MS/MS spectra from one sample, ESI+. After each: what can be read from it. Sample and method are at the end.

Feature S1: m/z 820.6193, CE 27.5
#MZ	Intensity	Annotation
86.0963	4.4	C5H12N+
124.9996	1.4
184.0732	100.0
185.0766	1.1
679.5668	2.4
Interpretation: Level 3: PC O-40:6 | C48H86NO7P | [M+H]+. Retention time: 1180 s.

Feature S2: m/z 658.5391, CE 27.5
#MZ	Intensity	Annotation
57.0702	18.1	C4H9+
67.0544	8.9	C5H7+
71.0856	19.0	C5H11+
81.0699	15.0	C6H9+
83.0855	9.3	C6H11+
85.1012	12.8	C6H13+
91.0542	6.2	C7H7+
93.0699	6.6	C7H9+
95.0855	17.1	C7H11+
109.1011	11.9	C8H13+
119.0853	6.4	C9H11+
121.1011	6.3	C9H13+
131.0853	6.8	C10H11+
133.1008	7.5	C10H13+
145.1009	6.1	C11H13+
293.2263	6.9	C22H29+
313.2732	100.0	C19H37O3+
385.2733	11.1	C25H37O3+
Interpretation: Level 3: DG 16:0_22:6 | C41H68O5 | [M+NH4]+. Chain lengths come from the fragments; sn-positions and double-bond positions are open. Retention time: 1186 s.

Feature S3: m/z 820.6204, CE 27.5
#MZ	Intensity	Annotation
86.0964	4.2	C5H12N+
124.9998	1.6
184.0732	100.0
185.0772	1.0
679.5665	1.5
Interpretation: [M+H]+ of PC O-40:6, C48H86NO7P (rule-based lipid annotation). Sum composition; the individual chains are not resolved. Retention time: 1169 s.

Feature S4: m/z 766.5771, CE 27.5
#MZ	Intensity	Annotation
57.0703	1.6
60.0811	4.7	C3H10N+
67.0543	1.4
71.0857	1.6
81.0698	1.6
86.0964	3.9
93.0698	1.4
95.0856	2.1
102.1276	100.0	C6H16N+
103.1309	24.5
104.1069	2.6
104.1342	1.4
184.0731	74.9
185.0767	26.6
186.0776	25.8
187.0810	5.3
389.3043	5.7	C25H41O3+
625.5192	1.9
Interpretation: ether phosphatidylcholine; PC O-36:5; C44H80NO7P; [M+H]+. Retention time: 1179 s.

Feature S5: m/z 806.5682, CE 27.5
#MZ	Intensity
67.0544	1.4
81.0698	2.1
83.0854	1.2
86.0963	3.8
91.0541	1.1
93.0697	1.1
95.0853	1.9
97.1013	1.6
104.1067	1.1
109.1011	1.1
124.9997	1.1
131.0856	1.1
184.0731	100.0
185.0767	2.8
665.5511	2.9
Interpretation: [M+H]+ of PC 38:6, C46H80NO8P. Retention time: 1171 s.

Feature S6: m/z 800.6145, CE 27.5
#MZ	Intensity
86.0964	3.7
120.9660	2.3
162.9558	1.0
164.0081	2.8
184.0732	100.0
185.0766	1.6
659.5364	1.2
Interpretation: Composition C45H87NO8P+; not identified further. Retention time: 1173 s.

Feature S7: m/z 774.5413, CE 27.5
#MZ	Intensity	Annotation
60.0447	2.9
67.0543	2.0
81.0699	2.5
86.0963	3.2
95.0854	3.2
120.9660	9.5
145.9975	1.9
164.0082	13.8	C2H8NNaO4P+
184.0732	100.0
185.0767	5.0
264.2669	2.4
282.2785	2.7
300.2891	2.0
307.2996	3.4
463.2219	3.7
594.5825	6.1	C38H76NO3+ loss of C5H2NaO4P
633.5209	7.8	C41H70NaO3+ loss of C2H8NO4P
731.4985	6.8	C41H73NaO7P+ loss of C2H5N
Interpretation: Composition C43H78NNaO7P+; not identified further. Another ion of the same compound would help confirm this. Retention time: 1183 s.

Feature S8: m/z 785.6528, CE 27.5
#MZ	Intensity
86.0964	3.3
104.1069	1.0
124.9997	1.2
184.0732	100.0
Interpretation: [M+H]+ of SM 40:2;O2, C45H89N2O6P. Retention time: 1183 s.

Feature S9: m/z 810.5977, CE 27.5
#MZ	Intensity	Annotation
86.0964	7.5	C5H12N+
124.9998	1.1
146.9817	13.1	C2H5NaO4P+
184.0732	100.0
605.5497	2.9
627.5317	5.1
751.5255	1.1
Interpretation: Composition C44H86NNaO8P+; not identified further. Likely class: Glycerophospholipids. Retention time: 1185 s.

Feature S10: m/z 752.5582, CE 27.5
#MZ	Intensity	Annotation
67.0544	37.5
69.0700	22.0
79.0543	26.1
81.0700	38.5
91.0542	30.9	C7H7+
93.0698	33.8	C7H9+
95.0855	39.1	C7H11+
105.0699	21.2	C8H9+
107.0856	24.6	C8H11+
119.0855	35.4	C9H11+
121.1011	35.2	C9H13+
129.0546	21.3	C6H9O3+
133.1010	29.2	C10H13+
203.1791	31.6	C15H23+
294.3155	36.4	C20H40N+
307.2991	21.3	C21H39O+
361.2730	100.0	C23H37O3+
392.2922	65.0	C20H43NO4P+
Interpretation: [M+H]+ of C43H78NO7P. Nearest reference: PE O-38:5; the fit is partial. Only the total of carbons and double bonds is known. Retention time: 1184 s.

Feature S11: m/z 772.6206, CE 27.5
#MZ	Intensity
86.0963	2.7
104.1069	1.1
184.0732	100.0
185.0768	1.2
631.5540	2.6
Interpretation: ether phosphatidylcholine; PC O-36:2; C44H86NO7P; [M+H]+. Sum composition; the individual chains are not resolved. Retention time: 1177 s.

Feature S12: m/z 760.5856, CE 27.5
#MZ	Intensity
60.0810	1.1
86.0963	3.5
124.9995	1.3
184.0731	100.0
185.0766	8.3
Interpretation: Ion C42H83NO8P+, likely [M+H]+ of C42H82NO8P; structure open. Likely class: Glycerophospholipids. Retention time: 1177 s.

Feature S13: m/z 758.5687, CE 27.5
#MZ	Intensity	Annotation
58.0654	2.2
81.0699	1.7
86.0963	3.6
95.0855	2.0
97.1012	1.2
109.1012	1.3
184.0732	100.0
185.0768	2.4
603.5342	3.0
617.5497	5.3	C40H73O4+ loss of C2H8NO4P
Interpretation: Composition C42H81NO8P+; not identified further. Retention time: 1170 s.

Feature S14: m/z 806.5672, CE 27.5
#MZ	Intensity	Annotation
57.0702	1.8
69.0700	2.8
71.0856	2.0
81.0698	1.9
83.0855	2.7
86.0965	5.1	C5H12N+
95.0854	2.0
97.1012	2.7
111.1167	1.6
184.0733	100.0
185.0762	1.6
665.5542	2.0
Interpretation: [M+H]+ of PC 38:6, C46H80NO8P. Retention time: 1184 s.

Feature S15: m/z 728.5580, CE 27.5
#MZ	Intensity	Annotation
67.0544	10.9	C5H7+
69.0700	11.7	C5H9+
81.0699	17.2	C6H9+
83.0855	10.1	C6H11+
93.0698	5.7	C7H9+
95.0855	17.5	C7H11+
97.0648	5.4	C6H9O+
97.1011	7.6	C7H13+
109.1011	10.6	C8H13+
121.1011	8.0	C9H13+
123.1168	6.0	C9H15+
135.1167	6.6	C10H15+
294.3151	11.6	C20H40N+
307.2992	7.8	C21H39O+
337.2731	100.0	C21H37O3+
339.2887	10.3	C21H39O3+
365.3040	8.4	C23H41O3+
392.2917	21.9	C20H43NO4P+
Interpretation: Composition C41H79NO7P+; not identified further. Likely class: Glycerophospholipids. Retention time: 1185 s.

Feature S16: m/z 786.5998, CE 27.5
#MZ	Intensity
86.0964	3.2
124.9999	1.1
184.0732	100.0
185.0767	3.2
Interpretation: Composition C44H85NO8P+; not identified further. Retention time: 1176 s.

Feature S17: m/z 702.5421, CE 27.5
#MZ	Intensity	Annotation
57.0703	9.6	C4H9+
67.0544	7.0	C5H7+
69.0700	9.5	C5H9+
71.0855	9.0	C5H11+
81.0699	13.8	C6H9+
83.0855	13.6	C6H11+
85.1011	5.6	C6H13+
95.0855	16.7	C7H11+
97.1011	10.1	C7H13+
109.1011	9.4	C8H13+
121.1011	8.7	C9H13+
135.1167	8.8	C10H15+
266.2840	10.4	C18H36N+
279.2679	6.9	C19H35O+
313.2733	52.6	C19H37O3+
339.2889	100.0	C21H39O3+
364.2603	20.4	C18H39NO4P+
390.2761	10.3	C20H41NO4P+
Interpretation: Composition C39H77NO7P+; not identified further. Likely class: Glycerophospholipids. Retention time: 1169 s.

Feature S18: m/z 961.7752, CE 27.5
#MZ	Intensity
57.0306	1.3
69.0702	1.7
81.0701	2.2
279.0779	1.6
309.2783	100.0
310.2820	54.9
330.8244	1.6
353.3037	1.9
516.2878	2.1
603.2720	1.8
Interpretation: Unknown. Retention time: 1185 s.

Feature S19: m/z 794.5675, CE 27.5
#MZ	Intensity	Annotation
57.0702	21.5	C4H9+
67.0544	14.2	C5H7+
71.0856	20.5	C5H11+
79.0541	11.4	C6H7+
81.0698	24.4	C6H9+
83.0854	11.5	C6H11+
85.1011	18.7	C6H13+
91.0541	18.3	C7H7+
93.0698	15.3	C7H9+
95.0854	27.2	C7H11+
97.1011	11.5	C7H13+
105.0696	11.4	C8H9+
109.1012	18.1	C8H13+
119.0855	18.1	C9H11+
131.0851	9.5	C10H11+
184.0729	20.3
341.3032	12.6
653.5493	100.0	C43H73O4+ loss of C2H8NO4P
Interpretation: Composition C45H81NO8P+; not identified further. Likely class: Glycerophospholipids. Retention time: 1176 s.

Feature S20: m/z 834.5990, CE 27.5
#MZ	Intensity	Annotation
86.0963	4.2	C5H12N+
124.9999	1.5
184.0732	100.0
Interpretation: Ion C48H85NO8P+, likely [M+H]+ of C48H84NO8P; structure open. Likely class: Glycerophospholipids. Retention time: 1172 s.

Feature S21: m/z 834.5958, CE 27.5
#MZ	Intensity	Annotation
86.0964	5.0	C5H12N+
124.9998	1.4
184.0732	100.0
185.0769	1.0
651.5905	1.5
Interpretation: Composition C46H86NNaO8P+; not identified further. Another ion of the same compound would help confirm this. Retention time: 1183 s.

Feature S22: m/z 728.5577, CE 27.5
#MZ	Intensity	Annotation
57.0703	5.2	C4H9+
67.0543	6.9	C5H7+
69.0699	7.8	C5H9+
71.0856	5.0	C5H11+
81.0699	10.7	C6H9+
83.0854	9.2	C6H11+
95.0854	15.5	C7H11+
97.0647	3.8
97.1010	6.7	C7H13+
107.0857	3.9
109.1011	9.0	C8H13+
121.1010	9.4	C9H13+
123.1167	5.4	C9H15+
135.1166	7.3	C10H15+
292.2993	7.6	C20H38N+
337.2735	7.9	C21H37O3+
339.2890	100.0	C21H39O3+
390.2763	19.0	C20H41NO4P+
Interpretation: Composition C41H79NO7P+; not identified further. Retention time: 1174 s.

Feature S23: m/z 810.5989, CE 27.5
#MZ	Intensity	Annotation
86.0963	4.4	C5H12N+
124.9998	1.1
146.9816	2.6
184.0732	100.0
Interpretation: Ion C46H85NO8P+, likely [M+H]+ of C46H84NO8P; structure open. Retention time: 1174 s.

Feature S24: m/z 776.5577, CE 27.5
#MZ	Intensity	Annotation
67.0544	24.4	C5H7+
79.0542	18.8	C6H7+
81.0698	24.3	C6H9+
91.0541	17.1	C7H7+
93.0698	25.8	C7H9+
95.0854	22.0	C7H11+
105.0697	13.9	C8H9+
107.0854	14.8	C8H11+
109.1013	10.5	C8H13+
117.0698	11.1	C9H9+
119.0853	16.9	C9H11+
121.1009	14.2	C9H13+
131.0854	13.5	C10H11+
133.1009	10.4	C10H13+
294.3152	21.7	C20H40N+
307.2995	12.3	C21H39O+
385.2731	100.0	C25H37O3+
392.2917	31.4	C20H43NO4P+
Interpretation: Composition C45H79NO7P+; not identified further. Retention time: 1177 s.

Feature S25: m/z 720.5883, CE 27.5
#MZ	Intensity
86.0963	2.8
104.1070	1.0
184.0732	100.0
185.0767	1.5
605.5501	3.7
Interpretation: [M+H]+ of PC O-32:0, C40H82NO7P (rule-based lipid annotation). Sum composition; the individual chains are not resolved. Retention time: 1169 s.

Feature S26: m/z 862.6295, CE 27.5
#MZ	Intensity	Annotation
86.0963	4.6	C5H12N+
124.9998	1.7
184.0732	100.0
Interpretation: Ion C50H89NO8P+, likely [M+H]+ of C50H88NO8P; structure open. Likely class: Glycerophospholipids. Retention time: 1181 s.

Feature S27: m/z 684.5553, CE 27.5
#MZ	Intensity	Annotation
67.0544	17.3	C5H7+
69.0700	12.8	C5H9+
79.0542	6.8	C6H7+
81.0699	25.5	C6H9+
83.0854	15.0	C6H11+
93.0699	11.1	C7H9+
95.0855	26.3	C7H11+
105.0699	7.3	C8H9+
107.0853	9.1	C8H11+
109.1012	17.3	C8H13+
119.0854	9.4	C9H11+
121.1011	12.9	C9H13+
123.1167	9.1	C9H15+
131.0854	7.5	C10H11+
133.1010	9.0	C10H13+
295.2413	8.8	C22H31+
337.2730	100.0	C21H37O3+
387.2896	13.9	C25H39O3+
Interpretation: Ion C43H74NO5+, likely [M+NH4]+ of C43H70O5; structure open. Retention time: 1179 s.

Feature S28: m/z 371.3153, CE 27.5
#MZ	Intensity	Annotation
55.0545	2.4	C4H7+
57.0703	18.1	C4H9+ from *CCCC
71.0856	26.2	C5H11+
83.0490	3.3
101.0597	30.3	C5H9O2+
111.0440	37.3	C6H7O2+
113.1324	1.8
129.0545	100.0	C6H9O3+
147.0650	96.9	C6H11O4+
171.1013	1.2
Interpretation: [M+H]+ of Di(2-ethylhexyl) adipate (C22H42O4); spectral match. CCCCC(CC)COC(=O)CCCCC(=O)OCC(CC)CCCC. Retention time: 1175 s.

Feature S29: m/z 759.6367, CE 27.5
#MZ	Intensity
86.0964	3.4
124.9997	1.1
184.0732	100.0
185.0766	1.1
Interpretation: [M+H]+ of SM 38:1;O2, C43H87N2O6P. Retention time: 1174 s.

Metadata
MS platform: Thermo Q Exactive Orbitrap
Method: positive mode
Run type: pooled QC
This injection: chromatography: Reversed phase; Imtakt Cadenza CD-C18 (150 x 2.1mm, 3um); sample source: Heart; genotype: WT
Study: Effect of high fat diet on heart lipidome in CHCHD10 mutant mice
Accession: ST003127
